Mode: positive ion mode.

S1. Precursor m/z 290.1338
290.1346   999 <C11H20N3O6+ precursor>; 87.0447   69 <C4H7O2+>; 272.1244   60 <C11H18N3O5+ loss of H2O>; 86.0607   44 <C4H8NO+>; 69.0344   24 <C4H5O+>; 146.0928   23 <C5H12N3O2+>; 111.0558   13 <C5H7N2O+>; 70.0658   8 <C4H8N+>;
98.0603   7 <C5H8NO+>; 84.0452   7 <C4H6NO+>; 144.0660   7 <C6H10NO3+>; 181.9902   6; 60.0567   5; 81.9846   5
Ion formula C11H20N3O6+; adduct and structure open. Confidence 0.98. Observed at 12.4 min.

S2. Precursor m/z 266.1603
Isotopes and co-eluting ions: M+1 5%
266.1599   999 <C11H24NO6+ precursor>; 248.1486   59 <C11H22NO5+ loss of H2O>; 55.0552   47 <C4H7+>; 67.0552   37 <C5H7+>; 113.0604   26 <C6H9O2+>; 95.0495   26 <C6H7O+>; 118.0865   16 <C5H12NO2+>; 84.0815   16 <C5H10N+>;
100.0764   15 <C5H10NO+>; 83.0498   14 <C5H7O+>; 56.0504   13 <C3H6N+>; 230.1383   13 <C11H20NO4+ loss of 2 H2O>; 101.0602   12 <C5H9O2+>; 69.0342   10 <C4H5O+>; 72.9872   10; 85.0652   9 <C5H9O+>;
77.9347   9; 107.8637   8
C11H24NO6+; most likely C11H23NO6 as [M+H]+. No structure assigned. Confidence 0.81. Observed at 12.8 min.

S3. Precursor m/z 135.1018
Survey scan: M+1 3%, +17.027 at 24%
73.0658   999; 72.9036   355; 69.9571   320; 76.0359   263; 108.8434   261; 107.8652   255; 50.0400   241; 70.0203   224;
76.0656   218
No confident match or formula. Observed at 16.4 min.

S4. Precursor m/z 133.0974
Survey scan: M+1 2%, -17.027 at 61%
70.0659   999 <C4H8N+ loss of CH5NO2>; 116.0709   431 <C5H10NO2+ loss of NH3>; 107.8659   71; 72.9706   59; 58.9285   55; 83.0259   51; 105.0563   47; 76.0394   47 <C2H6NO2+ loss of C3H7N>
C5H13N2O2+; most likely C5H12N2O2 as [M+H]+. No structure assigned. Class: Carboxylic acids and derivatives. Confidence 0.88. Observed at 18.6 min.
Ranked candidates for C5H12N2O2 [M+H]+: Ornithine, NCCCC(N)C(=O)O, p=29%; other, p=71%

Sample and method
Organism or sample type: Homo sapiens
Acquired on: Thermo Q Exactive HF hybrid Orbitrap
Preparation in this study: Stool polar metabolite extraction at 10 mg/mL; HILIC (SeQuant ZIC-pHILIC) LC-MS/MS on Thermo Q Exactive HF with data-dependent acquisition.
Clinical group: peanut allergic
Material: feces
Run details: allergic infant: Allergic 8 yrs; chromatography: HILIC; SeQuant ZIC-pHILIC (150 x 2.1 mm,5um)
Title: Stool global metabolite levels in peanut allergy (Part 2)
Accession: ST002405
